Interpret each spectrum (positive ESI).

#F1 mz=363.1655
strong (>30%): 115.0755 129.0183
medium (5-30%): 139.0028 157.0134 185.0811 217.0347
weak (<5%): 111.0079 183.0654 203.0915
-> Ion formula C16H27O9+; adduct and structure open. Likely class: Carboxylic acids and derivatives. Confidence 1.00. RT = 429 s.
Assigned peaks: 217.0347: C8H9O7+; 185.0811: C9H13O4+; 157.0134: C6H5O5+; 129.0183: C5H5O4+; 115.0755: C6H11O2+

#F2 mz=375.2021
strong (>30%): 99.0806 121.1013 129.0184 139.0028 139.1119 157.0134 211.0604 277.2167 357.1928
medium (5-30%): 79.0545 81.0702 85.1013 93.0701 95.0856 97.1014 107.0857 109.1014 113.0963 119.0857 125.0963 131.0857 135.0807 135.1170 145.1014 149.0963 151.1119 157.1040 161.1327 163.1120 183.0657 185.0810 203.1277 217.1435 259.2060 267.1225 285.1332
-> Ion C18H31O8+, likely [M+H]+ of C18H30O8; structure open. Confidence 0.92. RT = 429 s.
Assigned peaks: 285.1332: C14H21O6+ (C4H10O2 lost); 217.1435: C11H21O4+; 203.1277: C10H19O4+; 185.0810: C9H13O4+; 183.0657: C9H11O4+; 163.1120: C11H15O+; 161.1327: C12H17+; 157.0134: C6H5O5+; 151.1119: C10H15O+; 149.0963: C10H13O+; 145.1014: C11H13+; 139.1119: C9H15O+; 135.1170: C10H15+; 135.0807: C9H11O+; 131.0857: C10H11+; 129.0184: C5H5O4+; 125.0963: C8H13O+; 121.1013: C9H13+; 119.0857: C9H11+; 113.0963: C7H13O+; 109.1014: C8H13+; 107.0857: C8H11+; 99.0806: C6H11O+; 97.1014: C7H13+; 95.0856: C7H11+; 93.0701: C7H9+; 85.1013: C6H13+; 81.0702: C6H9+; 79.0545: C6H7+

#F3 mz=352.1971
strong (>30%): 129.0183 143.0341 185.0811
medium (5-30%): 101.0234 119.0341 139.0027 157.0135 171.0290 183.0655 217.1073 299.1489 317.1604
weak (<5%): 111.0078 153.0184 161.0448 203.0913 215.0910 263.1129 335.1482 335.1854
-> Ion C15H30NO8+, likely [M+NH4]+ of C15H26O8; structure open. Likely class: Carboxylic acids and derivatives. Confidence 1.00. RT = 430 s.
Assigned peaks: 317.1604: C15H25O7+ (H2O + NH3 lost); 299.1489: C15H23O6+ (2 H2O + NH3 lost); 217.1073: C10H17O5+; 185.0811: C9H13O4+; 183.0655: C9H11O4+; 171.0290: C7H7O5+; 157.0135: C6H5O5+; 143.0341: C6H7O4+; 129.0183: C5H5O4+; 119.0341: C4H7O4+; 111.0078: C5H3O3+; 101.0234: C4H5O3+

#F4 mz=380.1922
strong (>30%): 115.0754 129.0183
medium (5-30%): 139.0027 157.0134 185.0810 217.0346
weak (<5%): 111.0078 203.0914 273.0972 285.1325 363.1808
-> Ion C16H30NO9+, likely [M+NH4]+ of C16H26O9; structure open. Confidence 0.99. RT = 430 s.
Assigned peaks: 185.0810: C9H13O4+; 157.0134: C6H5O5+; 129.0183: C5H5O4+; 115.0754: C6H11O2+

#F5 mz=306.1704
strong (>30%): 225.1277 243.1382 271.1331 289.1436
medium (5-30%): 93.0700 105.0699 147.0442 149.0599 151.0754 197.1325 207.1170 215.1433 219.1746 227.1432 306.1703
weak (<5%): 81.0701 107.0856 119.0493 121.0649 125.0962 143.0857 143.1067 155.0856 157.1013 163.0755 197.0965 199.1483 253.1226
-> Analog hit: 11a-Hydroxy-4,4,9-trimethyl-9-vinyl-1,2,3,4,9,10,11,11a-octahydrodibenzo[c,e]oxepine-5,7-dione | C=CC1(C)C=C2C(=O)OC(=O)C3=C(CCCC3(C)C)C2(O)CC1 | [M+NH4]+ | delta -28.0313 | -C2H4. So [M+NH4]+ of C17H20O4. The link is tentative. RT = 430 s.
Assigned peaks: 306.1703: C17H24NO4+ (precursor); 289.1436: C17H21O4+ (NH3 lost); 271.1331: C17H19O3+ (H2O + NH3 lost); 253.1226: C17H17O2+ (2 H2O + NH3 lost); 243.1382: C16H19O2+ (CH5NO2 lost); 227.1432: C16H19O+ (CH5NO3 lost); 225.1277: C16H17O+ (CH7NO3 lost); 207.1170: C16H15+ (CH9NO4 lost); 197.1325: C15H17+; 197.0965: C14H13O+; 157.1013: C12H13+; 155.0856: C12H11+; 143.0857: C11H11+; 107.0856: C8H11+; 105.0699: C8H9+; 93.0700: C7H9+

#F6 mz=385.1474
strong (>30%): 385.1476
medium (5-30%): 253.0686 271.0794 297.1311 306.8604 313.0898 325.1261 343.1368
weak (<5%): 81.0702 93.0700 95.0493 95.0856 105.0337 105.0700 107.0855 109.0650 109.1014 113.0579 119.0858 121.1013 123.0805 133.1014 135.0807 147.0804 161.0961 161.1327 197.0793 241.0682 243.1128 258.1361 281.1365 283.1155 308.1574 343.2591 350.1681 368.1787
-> Ion C16H26NaO9+, likely [M+Na]+ of C16H26O9; structure open. Likely class: Carboxylic acids and derivatives. Confidence 0.96. RT = 431 s.
Assigned peaks: 385.1476: C16H26NaO9+ (precursor); 343.1368: C14H24NaO8+ (C2H2O lost); 325.1261: C14H22NaO7+ (C2H4O2 lost); 313.0898: C12H18NaO8+ (C4H8O lost); 297.1311: C13H22NaO6+ (C3H4O3 lost); 283.1155: C12H20NaO6+; 281.1365: C13H22NaO5+; 271.0794: C10H16NaO7+; 253.0686: C10H14NaO6+; 241.0682: C9H14NaO6+; 197.0793: C8H14NaO4+; 161.1327: C12H17+; 135.0807: C9H11O+; 123.0805: C8H11O+; 121.1013: C9H13+; 119.0858: C9H11+; 109.1014: C8H13+; 107.0855: C8H11+; 105.0700: C8H9+; 105.0337: C7H5O+; 95.0856: C7H11+; 95.0493: C6H7O+; 93.0700: C7H9+; 81.0702: C6H9+

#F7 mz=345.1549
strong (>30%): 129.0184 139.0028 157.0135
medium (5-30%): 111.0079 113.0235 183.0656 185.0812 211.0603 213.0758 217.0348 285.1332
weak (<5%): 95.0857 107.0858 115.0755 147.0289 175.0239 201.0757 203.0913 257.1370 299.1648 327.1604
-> Ion formula C16H25O8+; adduct and structure open. Confidence 1.00. RT = 431 s.
Assigned peaks: 285.1332: C14H21O6+ (C2H4O2 lost); 217.0348: C8H9O7+; 213.0758: C10H13O5+; 211.0603: C10H11O5+; 185.0812: C9H13O4+; 183.0656: C9H11O4+; 175.0239: C6H7O6+; 157.0135: C6H5O5+; 129.0184: C5H5O4+; 113.0235: C5H5O3+; 111.0079: C5H3O3+

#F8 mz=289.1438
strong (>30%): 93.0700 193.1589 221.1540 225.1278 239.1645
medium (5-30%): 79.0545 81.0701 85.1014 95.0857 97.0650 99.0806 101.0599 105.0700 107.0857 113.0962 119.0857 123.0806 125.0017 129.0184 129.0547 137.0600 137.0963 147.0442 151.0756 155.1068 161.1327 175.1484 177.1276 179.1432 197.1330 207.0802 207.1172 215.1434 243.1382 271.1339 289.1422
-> Ion formula C17H21O4+; adduct and structure open. Confidence 1.00. RT = 434 s.
Assigned peaks: 289.1422: C17H21O4+ (precursor); 271.1339: C17H19O3+ (H2O lost); 243.1382: C16H19O2+ (CH2O2 lost); 225.1278: C16H17O+ (CH2O2 + H2O lost); 215.1434: C15H19O+ (C2H2O3 lost); 207.1172: C16H15+ (CH6O4 lost); 207.0802: C15H11O+ (C2H10O3 lost); 197.1330: C15H17+ (C2H4O4 lost); 177.1276: C12H17O+; 175.1484: C13H19+; 161.1327: C12H17+; 155.1068: C9H15O2+; 151.0756: C9H11O2+; 147.0442: C9H7O2+; 137.0963: C9H13O+; 137.0600: C8H9O2+; 129.0547: C6H9O3+; 129.0184: C5H5O4+; 123.0806: C8H11O+; 119.0857: C9H11+; 113.0962: C7H13O+; 107.0857: C8H11+; 105.0700: C8H9+; 101.0599: C5H9O2+; 99.0806: C6H11O+; 97.0650: C6H9O+; 95.0857: C7H11+; 93.0700: C7H9+; 85.1014: C6H13+; 81.0701: C6H9+; 79.0545: C6H7+

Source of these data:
Source given for the study: environmental samples
MS platform: Q Exactive
Study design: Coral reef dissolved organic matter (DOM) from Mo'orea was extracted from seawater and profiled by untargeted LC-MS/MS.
Method: Q Exactive LC-MS/MS, PPL extract
Setting: coral reef, Mo'orea
Material: seawater DOM (PPL extract)
Data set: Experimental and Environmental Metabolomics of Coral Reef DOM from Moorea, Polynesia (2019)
